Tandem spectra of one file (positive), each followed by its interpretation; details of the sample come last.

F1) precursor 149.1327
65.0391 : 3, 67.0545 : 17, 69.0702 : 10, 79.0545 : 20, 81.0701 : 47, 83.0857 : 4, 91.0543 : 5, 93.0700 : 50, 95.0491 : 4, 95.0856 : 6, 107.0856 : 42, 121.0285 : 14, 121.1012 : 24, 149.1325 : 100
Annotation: Ion formula C11H17+; adduct and structure open. Confidence 1.00. Retention time: 5.2 min.
Fragment ions: 149.1325: C11H17+ (precursor); 107.0856: C8H11+ loss of C3H6; 95.0856: C7H11+ loss of C4H6; 93.0700: C7H9+ loss of C4H8; 91.0543: C7H7+ loss of C4H10; 83.0857: C6H11+ loss of C5H6; 81.0701: C6H9+ loss of C5H8; 79.0545: C6H7+ loss of C5H10; 69.0702: C5H9+ loss of C6H8; 67.0545: C5H7+ loss of C6H10; 65.0391: C5H5+ loss of C6H12

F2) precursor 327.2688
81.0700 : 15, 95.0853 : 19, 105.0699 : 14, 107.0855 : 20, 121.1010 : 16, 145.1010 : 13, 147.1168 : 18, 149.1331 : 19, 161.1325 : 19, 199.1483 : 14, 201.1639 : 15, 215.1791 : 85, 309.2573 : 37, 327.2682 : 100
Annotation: Formula only (level 4): ion C23H35O+; adduct uncertain. Retention time: 5.2 min.
Fragment ions: 327.2682: C23H35O+ (precursor); 309.2573: C23H33+ loss of H2O; 215.1791: C16H23+ loss of C7H12O; 201.1639: C15H21+ loss of C8H14O; 199.1483: C15H19+ loss of C8H16O; 161.1325: C12H17+ loss of C11H18O; 149.1331: C11H17+ loss of C12H18O; 147.1168: C11H15+ loss of C12H20O; 145.1010: C11H13+ loss of C12H22O; 107.0855: C8H11+; 105.0699: C8H9+; 95.0853: C7H11+; 81.0700: C6H9+

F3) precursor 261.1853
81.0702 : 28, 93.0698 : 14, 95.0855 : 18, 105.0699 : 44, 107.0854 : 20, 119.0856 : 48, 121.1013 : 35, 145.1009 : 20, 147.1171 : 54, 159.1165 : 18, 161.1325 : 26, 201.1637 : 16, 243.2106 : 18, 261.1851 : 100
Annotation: Ion formula C17H25O2+; adduct and structure open. Confidence 1.00. Retention time: 5.2 min.
Fragment ions: 261.1851: C17H25O2+ (precursor); 201.1637: C15H21+ loss of C2H4O2; 161.1325: C12H17+ loss of C5H8O2; 159.1165: C12H15+ loss of C5H10O2; 147.1171: C11H15+ loss of C6H10O2; 145.1009: C11H13+ loss of C6H12O2; 119.0856: C9H11+ loss of C8H14O2; 107.0854: C8H11+ loss of C9H14O2; 105.0699: C8H9+ loss of C9H16O2; 95.0855: C7H11+ loss of C10H14O2; 93.0698: C7H9+ loss of C10H16O2; 81.0702: C6H9+ loss of C11H16O2

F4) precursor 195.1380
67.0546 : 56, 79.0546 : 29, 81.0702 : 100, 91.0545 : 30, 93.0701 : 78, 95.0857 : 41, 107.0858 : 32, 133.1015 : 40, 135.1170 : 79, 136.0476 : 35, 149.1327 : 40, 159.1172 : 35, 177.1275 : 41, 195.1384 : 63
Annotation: Ion formula C12H19O2+; adduct and structure open. Confidence 1.00. Retention time: 5.1 min.
Fragment ions: 195.1384: C12H19O2+ (precursor); 177.1275: C12H17O+ loss of H2O; 159.1172: C12H15+ loss of 2 H2O; 149.1327: C11H17+ loss of CH2O2; 135.1170: C10H15+ loss of C2H4O2; 133.1015: C10H13+ loss of C2H6O2; 107.0858: C8H11+ loss of C4H8O2; 95.0857: C7H11+ loss of C5H8O2; 93.0701: C7H9+ loss of C5H10O2; 91.0545: C7H7+ loss of C5H12O2; 81.0702: C6H9+ loss of C6H10O2; 79.0546: C6H7+ loss of C6H12O2; 67.0546: C5H7+ loss of C7H12O2

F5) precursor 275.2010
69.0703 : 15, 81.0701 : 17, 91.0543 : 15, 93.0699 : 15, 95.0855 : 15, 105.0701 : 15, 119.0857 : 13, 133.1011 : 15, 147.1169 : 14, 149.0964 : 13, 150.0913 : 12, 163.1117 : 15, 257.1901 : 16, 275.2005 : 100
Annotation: Ion formula C18H27O2+; adduct and structure open. Confidence 1.00. Retention time: 4.5 min.
Fragment ions: 275.2005: C18H27O2+ (precursor); 257.1901: C18H25O+ loss of H2O; 163.1117: C11H15O+ loss of C7H12O; 149.0964: C10H13O+ loss of C8H14O; 147.1169: C11H15+ loss of C7H12O2; 133.1011: C10H13+ loss of C8H14O2; 119.0857: C9H11+ loss of C9H16O2; 105.0701: C8H9+ loss of C10H18O2; 95.0855: C7H11+ loss of C11H16O2; 93.0699: C7H9+ loss of C11H18O2; 91.0543: C7H7+ loss of C11H20O2; 81.0701: C6H9+ loss of C12H18O2; 69.0703: C5H9+

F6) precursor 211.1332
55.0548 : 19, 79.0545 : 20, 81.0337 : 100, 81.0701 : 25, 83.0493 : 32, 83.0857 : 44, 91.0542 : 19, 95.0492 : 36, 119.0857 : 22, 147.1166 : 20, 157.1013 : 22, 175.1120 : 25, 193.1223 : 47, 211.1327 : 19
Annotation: Ion formula C12H19O3+; adduct and structure open. Confidence 1.00. Retention time: 4.7 min.
Fragment ions: 211.1327: C12H19O3+ (precursor); 193.1223: C12H17O2+ loss of H2O; 175.1120: C12H15O+ loss of 2 H2O; 157.1013: C12H13+ loss of 3 H2O; 147.1166: C11H15+ loss of CH2O2 + H2O; 119.0857: C9H11+ loss of C3H8O3; 95.0492: C6H7O+ loss of C6H12O2; 91.0542: C7H7+ loss of C5H12O3; 83.0857: C6H11+ loss of C6H8O3; 83.0493: C5H7O+ loss of C7H12O2; 81.0701: C6H9+ loss of C6H10O3; 81.0337: C5H5O+ loss of C7H14O2; 79.0545: C6H7+ loss of C6H12O3; 55.0548: C4H7+ loss of C8H12O3

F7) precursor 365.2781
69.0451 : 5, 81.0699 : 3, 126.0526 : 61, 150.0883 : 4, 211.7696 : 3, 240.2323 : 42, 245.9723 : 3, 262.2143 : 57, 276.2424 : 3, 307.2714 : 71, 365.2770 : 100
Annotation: Lauramidopropyl betaine, CCCCCCCCCCCC(=O)NCCC[N+](C)(C)CC(=O)[O-] or a close isomer (C19H38N2O3, [M+Na]+). Class: Carboxylic acids and derivatives. Confidence 0.94. Retention time: 4.9 min.
Possible structures for C19H38N2O3 [M+Na]+ (probability): 0.94 Lauramidopropyl betaine, CCCCCCCCCCCC(=O)NCCC[N+](C)(C)CC(=O)[O-]; 0.06 something else
Fragment ions: 365.2770: C19H38N2NaO3+ (precursor); 307.2714: C17H36N2NaO+ loss of C2H2O2; 262.2143: C15H29NNaO+ loss of C4H9NO2; 240.2323: C15H30NO+ loss of C4H8NNaO2; 150.0883: C7H13NNaO+; 126.0526: C4H9NNaO2+; 81.0699: C6H9+; 69.0451: C3H5N2+

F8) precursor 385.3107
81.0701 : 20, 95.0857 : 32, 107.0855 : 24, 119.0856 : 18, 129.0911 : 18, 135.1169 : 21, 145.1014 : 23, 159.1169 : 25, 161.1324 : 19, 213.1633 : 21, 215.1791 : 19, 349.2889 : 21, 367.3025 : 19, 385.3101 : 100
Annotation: Ion formula C26H41O2+; adduct and structure open. Class: Steroids and steroid derivatives. Confidence 1.00. Retention time: 4.8 min.
Fragment ions: 385.3101: C26H41O2+ (precursor); 349.2889: C26H37+ loss of 2 H2O; 215.1791: C16H23+ loss of C10H18O2; 213.1633: C16H21+ loss of C10H20O2; 161.1324: C12H17+; 159.1169: C12H15+; 145.1014: C11H13+; 135.1169: C10H15+; 129.0911: C7H13O2+; 119.0856: C9H11+; 107.0855: C8H11+; 95.0857: C7H11+; 81.0701: C6H9+

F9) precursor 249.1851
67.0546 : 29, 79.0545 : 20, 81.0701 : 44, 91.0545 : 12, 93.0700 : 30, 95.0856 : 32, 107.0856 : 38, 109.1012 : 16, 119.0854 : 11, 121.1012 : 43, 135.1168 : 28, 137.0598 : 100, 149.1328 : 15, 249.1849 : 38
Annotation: Ion formula C16H25O2+; adduct and structure open. Confidence 0.99. Retention time: 5.2 min.
Fragment ions: 249.1849: C16H25O2+ (precursor); 149.1328: C11H17+ loss of C5H8O2; 137.0598: C8H9O2+ loss of C8H16; 135.1168: C10H15+ loss of C6H10O2; 119.0854: C9H11+ loss of C7H14O2; 109.1012: C8H13+ loss of C8H12O2; 107.0856: C8H11+ loss of C8H14O2; 95.0856: C7H11+ loss of C9H14O2; 93.0700: C7H9+ loss of C9H16O2; 91.0545: C7H7+ loss of C9H18O2; 81.0701: C6H9+ loss of C10H16O2; 79.0545: C6H7+ loss of C10H18O2; 67.0546: C5H7+ loss of C11H18O2

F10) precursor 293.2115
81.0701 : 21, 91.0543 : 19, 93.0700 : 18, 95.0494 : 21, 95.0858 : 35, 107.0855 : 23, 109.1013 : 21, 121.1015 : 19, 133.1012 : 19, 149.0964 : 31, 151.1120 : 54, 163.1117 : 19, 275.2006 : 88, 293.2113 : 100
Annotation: Ion formula C18H29O3+; adduct and structure open. Class: Fatty Acyls. Confidence 1.00. Retention time: 4.9 min.
Fragment ions: 293.2113: C18H29O3+ (precursor); 275.2006: C18H27O2+ loss of H2O; 163.1117: C11H15O+ loss of C7H14O2; 151.1120: C10H15O+ loss of C8H14O2; 149.0964: C10H13O+ loss of C8H16O2; 133.1012: C10H13+ loss of C8H16O3; 109.1013: C8H13+ loss of C10H16O3; 107.0855: C8H11+ loss of C10H18O3; 95.0858: C7H11+ loss of C11H18O3; 95.0494: C6H7O+ loss of C12H22O2; 93.0700: C7H9+; 91.0543: C7H7+; 81.0701: C6H9+

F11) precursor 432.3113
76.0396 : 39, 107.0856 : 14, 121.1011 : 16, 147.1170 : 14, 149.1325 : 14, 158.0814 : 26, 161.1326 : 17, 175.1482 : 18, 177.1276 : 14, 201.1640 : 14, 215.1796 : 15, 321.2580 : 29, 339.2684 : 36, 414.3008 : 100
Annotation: Putatively Glycoursodeoxycholic acid (C26H43NO5, [M+H-H2O]+): CC(CCC(=O)NCC(=O)O)C1CCC2C3C(O)CC4CC(O)CCC4(C)C3CCC12C. Belongs to Lipids and lipid-like molecules / Steroids and steroid derivatives. Retention time: 5.1 min.
Fragment ions: 414.3008: C26H40NO3+ loss of H2O; 339.2684: C24H35O+ loss of C2H7NO3; 321.2580: C24H33+ loss of C2H9NO4; 215.1796: C16H23+; 201.1640: C15H21+; 177.1276: C12H17O+; 175.1482: C13H19+; 161.1326: C12H17+; 158.0814: C7H12NO3+; 149.1325: C11H17+; 147.1170: C11H15+; 107.0856: C8H11+; 76.0396: C2H6NO2+

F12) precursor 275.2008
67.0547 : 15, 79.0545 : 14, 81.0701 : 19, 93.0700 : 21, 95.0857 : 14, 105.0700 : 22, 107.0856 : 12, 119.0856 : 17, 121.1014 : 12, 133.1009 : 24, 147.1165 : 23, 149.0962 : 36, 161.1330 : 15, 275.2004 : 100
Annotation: Ion formula C18H27O2+; adduct and structure open. Class: Fatty Acyls. Confidence 1.00. Retention time: 5.2 min.
Fragment ions: 275.2004: C18H27O2+ (precursor); 161.1330: C12H17+ loss of C6H10O2; 149.0962: C10H13O+ loss of C8H14O; 147.1165: C11H15+ loss of C7H12O2; 133.1009: C10H13+ loss of C8H14O2; 119.0856: C9H11+ loss of C9H16O2; 107.0856: C8H11+ loss of C10H16O2; 105.0700: C8H9+ loss of C10H18O2; 95.0857: C7H11+ loss of C11H16O2; 93.0700: C7H9+ loss of C11H18O2; 81.0701: C6H9+ loss of C12H18O2; 79.0545: C6H7+ loss of C12H20O2; 67.0547: C5H7+

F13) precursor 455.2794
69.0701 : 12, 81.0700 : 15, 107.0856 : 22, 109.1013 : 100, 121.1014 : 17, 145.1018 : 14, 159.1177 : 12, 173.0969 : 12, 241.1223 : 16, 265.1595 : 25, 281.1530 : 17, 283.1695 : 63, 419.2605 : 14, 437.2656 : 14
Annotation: Ion formula C28H39O5+; adduct and structure open. Confidence 0.95. Retention time: 5.1 min.
Fragment ions: 283.1695: C19H23O2+ loss of C9H16O3; 281.1530: C19H21O2+ loss of C9H18O3; 265.1595: C19H21O+ loss of C9H18O4; 241.1223: C16H17O2+; 173.0969: C12H13O+; 159.1177: C12H15+; 145.1018: C11H13+; 109.1013: C8H13+; 107.0856: C8H11+; 81.0700: C6H9+; 69.0701: C5H9+

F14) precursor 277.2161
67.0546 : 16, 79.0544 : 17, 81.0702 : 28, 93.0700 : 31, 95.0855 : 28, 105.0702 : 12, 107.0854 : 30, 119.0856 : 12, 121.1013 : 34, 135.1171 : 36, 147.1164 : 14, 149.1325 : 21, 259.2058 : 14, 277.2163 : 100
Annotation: Ion formula C18H29O2+; adduct and structure open. Confidence 1.00. Retention time: 4.6 min.
Fragment ions: 277.2163: C18H29O2+ (precursor); 259.2058: C18H27O+ loss of H2O; 149.1325: C11H17+ loss of C7H12O2; 147.1164: C11H15+ loss of C7H14O2; 135.1171: C10H15+ loss of C8H14O2; 119.0856: C9H11+ loss of C9H18O2; 107.0854: C8H11+ loss of C10H18O2; 105.0702: C8H9+ loss of C10H20O2; 95.0855: C7H11+ loss of C11H18O2; 93.0700: C7H9+ loss of C11H20O2; 81.0702: C6H9+ loss of C12H20O2; 79.0544: C6H7+ loss of C12H22O2; 67.0546: C5H7+

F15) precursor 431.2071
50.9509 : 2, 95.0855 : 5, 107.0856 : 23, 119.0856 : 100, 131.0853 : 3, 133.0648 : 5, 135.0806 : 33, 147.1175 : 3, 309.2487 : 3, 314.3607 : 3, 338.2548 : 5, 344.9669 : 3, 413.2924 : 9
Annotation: Ion formula C24H31O7+; adduct and structure open. Confidence 0.98. Retention time: 4.5 min.
Fragment ions: 135.0806: C9H11O+; 133.0648: C9H9O+; 119.0856: C9H11+; 107.0856: C8H11+; 95.0855: C7H11+

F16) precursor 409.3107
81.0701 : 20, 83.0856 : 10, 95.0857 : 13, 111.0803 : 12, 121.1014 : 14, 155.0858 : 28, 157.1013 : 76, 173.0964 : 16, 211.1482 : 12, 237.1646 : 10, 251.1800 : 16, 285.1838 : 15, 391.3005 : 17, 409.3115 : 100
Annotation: Ion formula C28H41O2+; adduct and structure open. Confidence 0.99. Retention time: 4.8 min.
Fragment ions: 409.3115: C28H41O2+ (precursor); 391.3005: C28H39O+ loss of H2O; 251.1800: C19H23+ loss of C9H18O2; 237.1646: C18H21+ loss of C10H20O2; 211.1482: C16H19+ loss of C12H22O2; 173.0964: C12H13O+; 157.1013: C12H13+; 155.0858: C12H11+; 111.0803: C7H11O+; 95.0857: C7H11+; 83.0856: C6H11+; 81.0701: C6H9+

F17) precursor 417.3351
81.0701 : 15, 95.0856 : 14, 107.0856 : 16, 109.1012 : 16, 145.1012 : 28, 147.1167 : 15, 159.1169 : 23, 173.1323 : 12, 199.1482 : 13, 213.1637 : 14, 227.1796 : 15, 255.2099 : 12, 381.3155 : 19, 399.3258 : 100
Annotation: Likely formula C27H48O5 ([M+H-2H2O]+, ion C27H45O3+). Confidence 0.88. Retention time: 5.1 min.
Possible structures for C27H48O5 [M+H-2H2O]+ (probability): 0.06 CC(CO)CC(O)CC(C)C1CCC2C3C(O)CC4CC(O)CCC4(C)C3CC(O)C12C; 0.05 Latimerol, CC(CCCC(CO)CO)C1CCC2C3C(O)CC4CC(O)CCC4(C)C3CC(O)C12C; 0.04 5beta-Bufol, CC(CCCC(C)(O)CO)C1CCC2C3C(O)CC4CC(O)CCC4(C)C3CC(O)C12C; 0.85 something else
Fragment ions: 399.3258: C27H43O2+ loss of H2O; 381.3155: C27H41O+ loss of 2 H2O; 255.2099: C19H27+ loss of C8H18O3; 227.1796: C17H23+ loss of C10H22O3; 213.1637: C16H21+; 199.1482: C15H19+; 173.1323: C13H17+; 159.1169: C12H15+; 147.1167: C11H15+; 145.1012: C11H13+; 109.1012: C8H13+; 107.0856: C8H11+; 95.0856: C7H11+; 81.0701: C6H9+

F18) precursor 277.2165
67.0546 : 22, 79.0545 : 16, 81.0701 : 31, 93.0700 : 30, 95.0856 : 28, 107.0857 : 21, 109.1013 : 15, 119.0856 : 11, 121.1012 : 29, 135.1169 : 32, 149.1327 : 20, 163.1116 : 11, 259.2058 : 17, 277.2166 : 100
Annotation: Ion formula C18H29O2+; adduct and structure open. Confidence 1.00. Retention time: 5.0 min.
Fragment ions: 277.2166: C18H29O2+ (precursor); 259.2058: C18H27O+ loss of H2O; 163.1116: C11H15O+ loss of C7H14O; 149.1327: C11H17+ loss of C7H12O2; 135.1169: C10H15+ loss of C8H14O2; 119.0856: C9H11+ loss of C9H18O2; 109.1013: C8H13+ loss of C10H16O2; 107.0857: C8H11+ loss of C10H18O2; 95.0856: C7H11+ loss of C11H18O2; 93.0700: C7H9+ loss of C11H20O2; 81.0701: C6H9+ loss of C12H20O2; 79.0545: C6H7+ loss of C12H22O2; 67.0546: C5H7+

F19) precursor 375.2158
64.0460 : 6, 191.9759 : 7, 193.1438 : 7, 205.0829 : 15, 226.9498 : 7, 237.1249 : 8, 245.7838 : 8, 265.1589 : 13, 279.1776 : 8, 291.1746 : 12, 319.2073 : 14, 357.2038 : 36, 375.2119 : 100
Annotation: No confident match or formula. Retention time: 4.8 min.

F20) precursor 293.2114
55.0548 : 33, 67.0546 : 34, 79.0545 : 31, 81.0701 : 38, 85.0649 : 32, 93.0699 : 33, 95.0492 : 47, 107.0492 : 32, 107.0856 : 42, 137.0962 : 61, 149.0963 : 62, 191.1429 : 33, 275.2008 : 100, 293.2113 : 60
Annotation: Ion formula C18H29O3+; adduct and structure open. Confidence 1.00. Retention time: 5.2 min.
Fragment ions: 293.2113: C18H29O3+ (precursor); 275.2008: C18H27O2+ loss of H2O; 191.1429: C13H19O+ loss of C5H10O2; 149.0963: C10H13O+ loss of C8H16O2; 137.0962: C9H13O+ loss of C9H16O2; 107.0856: C8H11+ loss of C10H18O3; 107.0492: C7H7O+ loss of C11H22O2; 95.0492: C6H7O+ loss of C12H22O2; 93.0699: C7H9+; 85.0649: C5H9O+; 81.0701: C6H9+; 79.0545: C6H7+; 67.0546: C5H7+; 55.0548: C4H7+

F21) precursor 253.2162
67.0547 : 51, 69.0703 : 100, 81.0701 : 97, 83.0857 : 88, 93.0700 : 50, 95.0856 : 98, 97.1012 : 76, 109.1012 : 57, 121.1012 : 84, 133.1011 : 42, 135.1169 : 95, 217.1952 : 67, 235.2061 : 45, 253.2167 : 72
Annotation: Ion formula C16H29O2+; adduct and structure open. Confidence 1.00. Retention time: 4.6 min.
Fragment ions: 253.2167: C16H29O2+ (precursor); 235.2061: C16H27O+ loss of H2O; 217.1952: C16H25+ loss of 2 H2O; 135.1169: C10H15+ loss of C6H14O2; 133.1011: C10H13+ loss of C6H16O2; 109.1012: C8H13+ loss of C8H16O2; 97.1012: C7H13+ loss of C9H16O2; 95.0856: C7H11+ loss of C9H18O2; 93.0700: C7H9+ loss of C9H20O2; 83.0857: C6H11+ loss of C10H18O2; 81.0701: C6H9+ loss of C10H20O2; 69.0703: C5H9+ loss of C11H20O2; 67.0547: C5H7+ loss of C11H22O2

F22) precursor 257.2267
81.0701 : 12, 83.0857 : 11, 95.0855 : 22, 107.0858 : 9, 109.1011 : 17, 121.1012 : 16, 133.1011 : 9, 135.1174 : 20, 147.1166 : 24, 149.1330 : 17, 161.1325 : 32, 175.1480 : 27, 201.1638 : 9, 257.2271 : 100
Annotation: Ion formula C19H29+; adduct and structure open. Class: Steroids and steroid derivatives. Confidence 1.00. Retention time: 5.3 min.
Possible structures (probability): 0.12 Androstane-3,17-diol, CC12CCC3C(CCC4CC(O)CCC43C)C1CCC2O as [M+H-2H2O]+; 0.09 CC12CCCC1C1CC=C3CC(O)CCC3(C)C1CC2 as [M+H-H2O]+; 0.09 CC12CCCC=C1CCC1C2CCC2(C)C(O)CCC12 as [M+H-H2O]+; 0.70 something else
Fragment ions: 257.2271: C19H29+ (precursor); 201.1638: C15H21+ loss of C4H8; 175.1480: C13H19+ loss of C6H10; 161.1325: C12H17+ loss of C7H12; 149.1330: C11H17+ loss of C8H12; 147.1166: C11H15+ loss of C8H14; 135.1174: C10H15+ loss of C9H14; 133.1011: C10H13+ loss of C9H16; 109.1011: C8H13+ loss of C11H16; 107.0858: C8H11+ loss of C11H18; 95.0855: C7H11+ loss of C12H18; 83.0857: C6H11+ loss of C13H18; 81.0701: C6H9+ loss of C13H20

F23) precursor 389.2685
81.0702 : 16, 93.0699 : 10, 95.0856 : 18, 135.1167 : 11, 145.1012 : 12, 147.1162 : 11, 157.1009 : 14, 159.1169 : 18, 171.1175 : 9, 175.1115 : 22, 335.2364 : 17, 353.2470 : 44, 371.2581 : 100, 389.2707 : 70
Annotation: Ion formula C24H37O4+; adduct and structure open. Confidence 1.00. Retention time: 4.9 min.
Possible structures (probability): 0.21 3beta-Hydroxy-7-oxochol-5-en-24-oic Acid, CC(CCC(=O)O)C1CCC2C3C(=O)C=C4CC(O)CCC4(C)C3CCC12C as [M+H]+; 0.17 CC(CCC(=O)O)C1CCC2C3C(=O)C(O)C4CC(O)CCC4(C)C3CCC12C as [M+H-H2O]+; 0.07 3beta-Hydroxy-11-oxo-5beta-chol-8-en-24-oic Acid, CC(CCC(=O)O)C1CCC2C3=C(C(=O)CC21C)C1(C)CCC(O)CC1CC3 as [M+H]+; 0.06 3,6-Diketocholanic acid, CC(CCC(=O)O)C1CCC2C3CC(=O)C4CC(=O)CCC4(C)C3CCC12C as [M+H]+; 0.49 something else
Fragment ions: 389.2707: C24H37O4+ (precursor); 371.2581: C24H35O3+ loss of H2O; 353.2470: C24H33O2+ loss of 2 H2O; 335.2364: C24H31O+ loss of 3 H2O; 175.1115: C12H15O+; 171.1175: C13H15+; 159.1169: C12H15+; 157.1009: C12H13+; 147.1162: C11H15+; 145.1012: C11H13+; 135.1167: C10H15+; 95.0856: C7H11+; 93.0699: C7H9+; 81.0702: C6H9+

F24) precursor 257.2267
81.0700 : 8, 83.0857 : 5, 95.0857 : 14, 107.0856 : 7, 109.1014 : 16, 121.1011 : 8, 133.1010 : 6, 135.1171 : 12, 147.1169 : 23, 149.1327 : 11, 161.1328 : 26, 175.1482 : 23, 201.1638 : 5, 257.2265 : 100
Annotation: Ion formula C19H29+; adduct and structure open. Confidence 1.00. Retention time: 4.8 min.
Fragment ions: 257.2265: C19H29+ (precursor); 201.1638: C15H21+ loss of C4H8; 175.1482: C13H19+ loss of C6H10; 161.1328: C12H17+ loss of C7H12; 149.1327: C11H17+ loss of C8H12; 147.1169: C11H15+ loss of C8H14; 135.1171: C10H15+ loss of C9H14; 133.1010: C10H13+ loss of C9H16; 109.1014: C8H13+ loss of C11H16; 107.0856: C8H11+ loss of C11H18; 95.0857: C7H11+ loss of C12H18; 83.0857: C6H11+ loss of C13H18; 81.0700: C6H9+ loss of C13H20

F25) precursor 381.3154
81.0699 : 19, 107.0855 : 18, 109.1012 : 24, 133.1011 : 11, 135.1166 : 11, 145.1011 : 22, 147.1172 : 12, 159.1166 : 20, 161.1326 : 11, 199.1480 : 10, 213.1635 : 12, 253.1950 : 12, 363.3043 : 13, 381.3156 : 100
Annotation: Ion formula C27H41O+; adduct and structure open. May be an in-source fragment. Confidence 1.00. Retention time: 5.1 min.
Fragment ions: 381.3156: C27H41O+ (precursor); 363.3043: C27H39+ loss of H2O; 253.1950: C19H25+ loss of C8H16O; 213.1635: C16H21+ loss of C11H20O; 199.1480: C15H19+ loss of C12H22O; 161.1326: C12H17+; 159.1166: C12H15+; 147.1172: C11H15+; 145.1011: C11H13+; 135.1166: C10H15+; 133.1011: C10H13+; 109.1012: C8H13+; 107.0855: C8H11+; 81.0699: C6H9+

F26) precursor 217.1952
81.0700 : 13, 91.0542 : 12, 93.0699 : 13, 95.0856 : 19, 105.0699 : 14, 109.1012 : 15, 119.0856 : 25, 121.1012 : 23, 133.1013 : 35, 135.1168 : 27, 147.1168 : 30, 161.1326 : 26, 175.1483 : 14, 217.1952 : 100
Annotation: Ion formula C16H25+; adduct and structure open. Confidence 1.00. Retention time: 4.6 min.
Fragment ions: 217.1952: C16H25+ (precursor); 175.1483: C13H19+ loss of C3H6; 161.1326: C12H17+ loss of C4H8; 147.1168: C11H15+ loss of C5H10; 135.1168: C10H15+ loss of C6H10; 133.1013: C10H13+ loss of C6H12; 119.0856: C9H11+ loss of C7H14; 109.1012: C8H13+ loss of C8H12; 105.0699: C8H9+ loss of C8H16; 95.0856: C7H11+ loss of C9H14; 93.0699: C7H9+ loss of C9H16; 91.0542: C7H7+ loss of C9H18; 81.0700: C6H9+ loss of C10H16

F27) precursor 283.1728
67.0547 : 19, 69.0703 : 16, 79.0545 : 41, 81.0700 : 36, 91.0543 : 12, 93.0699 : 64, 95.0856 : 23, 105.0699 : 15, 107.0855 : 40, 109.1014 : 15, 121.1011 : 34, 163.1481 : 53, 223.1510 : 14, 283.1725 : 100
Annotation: Ion formula C16H27O2S+; adduct and structure open. Another ion of the same compound would help confirm this. Confidence 0.92. Retention time: 4.9 min.
Fragment ions: 283.1725: C16H27O2S+ (precursor); 223.1510: C14H23S+ loss of C2H4O2; 163.1481: C12H19+ loss of C4H8O2S; 109.1014: C8H13+ loss of C8H14O2S; 107.0855: C8H11+ loss of C8H16O2S; 105.0699: C8H9+ loss of C8H18O2S; 95.0856: C7H11+ loss of C9H16O2S; 93.0699: C7H9+ loss of C9H18O2S; 91.0543: C7H7+ loss of C9H20O2S; 81.0700: C6H9+; 79.0545: C6H7+; 69.0703: C5H9+; 67.0547: C5H7+

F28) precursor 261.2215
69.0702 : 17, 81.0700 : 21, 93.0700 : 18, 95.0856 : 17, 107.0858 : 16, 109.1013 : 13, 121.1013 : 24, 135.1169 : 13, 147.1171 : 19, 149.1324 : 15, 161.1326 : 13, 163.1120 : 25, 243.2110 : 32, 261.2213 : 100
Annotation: Ion formula C18H29O+; adduct and structure open. Confidence 1.00. Retention time: 5.3 min.
Fragment ions: 261.2213: C18H29O+ (precursor); 243.2110: C18H27+ loss of H2O; 163.1120: C11H15O+ loss of C7H14; 161.1326: C12H17+ loss of C6H12O; 149.1324: C11H17+ loss of C7H12O; 147.1171: C11H15+ loss of C7H14O; 135.1169: C10H15+ loss of C8H14O; 109.1013: C8H13+ loss of C10H16O; 107.0858: C8H11+ loss of C10H18O; 95.0856: C7H11+ loss of C11H18O; 93.0700: C7H9+ loss of C11H20O; 81.0700: C6H9+ loss of C12H20O; 69.0702: C5H9+ loss of C13H20O

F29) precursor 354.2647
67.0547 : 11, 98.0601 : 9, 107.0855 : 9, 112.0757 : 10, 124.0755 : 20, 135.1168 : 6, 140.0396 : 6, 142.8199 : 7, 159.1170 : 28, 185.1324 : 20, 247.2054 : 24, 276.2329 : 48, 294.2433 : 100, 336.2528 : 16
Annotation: Ion formula probably C20H36NO4+. Confidence 0.67. Retention time: 4.9 min.
Fragment ions: 336.2528: C20H34NO3+ loss of H2O; 294.2433: C18H32NO2+ loss of C2H4O2; 276.2329: C18H30NO+ loss of C2H6O3; 247.2054: C17H27O+ loss of C3H9NO3; 185.1324: C14H17+ loss of C6H19NO4; 159.1170: C12H15+ loss of C8H21NO4; 135.1168: C10H15+; 124.0755: C7H10NO+; 112.0757: C6H10NO+; 107.0855: C8H11+; 98.0601: C5H8NO+; 67.0547: C5H7+

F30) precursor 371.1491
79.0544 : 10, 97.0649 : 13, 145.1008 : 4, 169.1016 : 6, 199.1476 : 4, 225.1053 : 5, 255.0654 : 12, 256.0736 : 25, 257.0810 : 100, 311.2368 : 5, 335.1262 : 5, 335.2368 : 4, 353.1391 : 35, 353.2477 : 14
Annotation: Ion formula probably C21H23O6+. Confidence 0.67. Retention time: 4.7 min.
Fragment ions: 353.1391: C21H21O5+ loss of H2O; 257.0810: C15H13O4+ loss of C6H10O2; 256.0736: C15H12O4+•; 255.0654: C15H11O4+ loss of C6H12O2; 199.1476: C15H19+ loss of C6H4O6; 169.1016: C13H13+; 145.1008: C11H13+; 97.0649: C6H9O+; 79.0544: C6H7+

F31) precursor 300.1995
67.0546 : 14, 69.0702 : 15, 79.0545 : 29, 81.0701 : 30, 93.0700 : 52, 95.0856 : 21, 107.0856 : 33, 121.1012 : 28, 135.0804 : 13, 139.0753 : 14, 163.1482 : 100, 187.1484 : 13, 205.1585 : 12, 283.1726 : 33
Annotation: Ion formula C16H30NO2S+; adduct and structure open. Confidence 0.93. Retention time: 4.9 min.
Fragment ions: 283.1726: C16H27O2S+ loss of NH3; 205.1585: C14H21O+ loss of C2H9NOS; 187.1484: C14H19+ loss of C2H11NO2S; 163.1482: C12H19+ loss of C4H11NO2S; 139.0753: C8H11O2+ loss of C8H19NS; 135.0804: C9H11O+ loss of C7H19NOS; 107.0856: C8H11+ loss of C8H19NO2S; 95.0856: C7H11+; 93.0700: C7H9+; 81.0701: C6H9+; 79.0545: C6H7+; 69.0702: C5H9+; 67.0546: C5H7+

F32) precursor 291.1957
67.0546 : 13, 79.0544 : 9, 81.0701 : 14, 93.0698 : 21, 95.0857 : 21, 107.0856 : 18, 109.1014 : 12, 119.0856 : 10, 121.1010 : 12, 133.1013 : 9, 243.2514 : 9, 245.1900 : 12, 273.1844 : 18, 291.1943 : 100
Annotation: Ion formula C18H27O3+; adduct and structure open. Confidence 1.00. Retention time: 5.2 min.
Fragment ions: 291.1943: C18H27O3+ (precursor); 273.1844: C18H25O2+ loss of H2O; 245.1900: C17H25O+ loss of CH2O2; 133.1013: C10H13+ loss of C8H14O3; 119.0856: C9H11+ loss of C9H16O3; 109.1014: C8H13+ loss of C10H14O3; 107.0856: C8H11+ loss of C10H16O3; 95.0857: C7H11+ loss of C11H16O3; 93.0698: C7H9+ loss of C11H18O3; 81.0701: C6H9+; 79.0544: C6H7+; 67.0546: C5H7+

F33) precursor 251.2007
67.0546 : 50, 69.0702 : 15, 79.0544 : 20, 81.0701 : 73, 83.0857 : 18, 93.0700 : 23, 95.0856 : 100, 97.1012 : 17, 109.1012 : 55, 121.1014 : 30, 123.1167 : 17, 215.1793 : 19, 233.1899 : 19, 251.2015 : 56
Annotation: Ion formula C16H27O2+; adduct and structure open. Class: Fatty Acyls. Confidence 1.00. Retention time: 4.7 min.
Fragment ions: 251.2015: C16H27O2+ (precursor); 233.1899: C16H25O+ loss of H2O; 215.1793: C16H23+ loss of 2 H2O; 123.1167: C9H15+ loss of C7H12O2; 109.1012: C8H13+ loss of C8H14O2; 97.1012: C7H13+ loss of C9H14O2; 95.0856: C7H11+ loss of C9H16O2; 93.0700: C7H9+ loss of C9H18O2; 83.0857: C6H11+ loss of C10H16O2; 81.0701: C6H9+ loss of C10H18O2; 79.0544: C6H7+ loss of C10H20O2; 69.0702: C5H9+ loss of C11H18O2; 67.0546: C5H7+ loss of C11H20O2

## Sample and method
Source given for the study: environmental samples
MS platform: Q Exactive
Method: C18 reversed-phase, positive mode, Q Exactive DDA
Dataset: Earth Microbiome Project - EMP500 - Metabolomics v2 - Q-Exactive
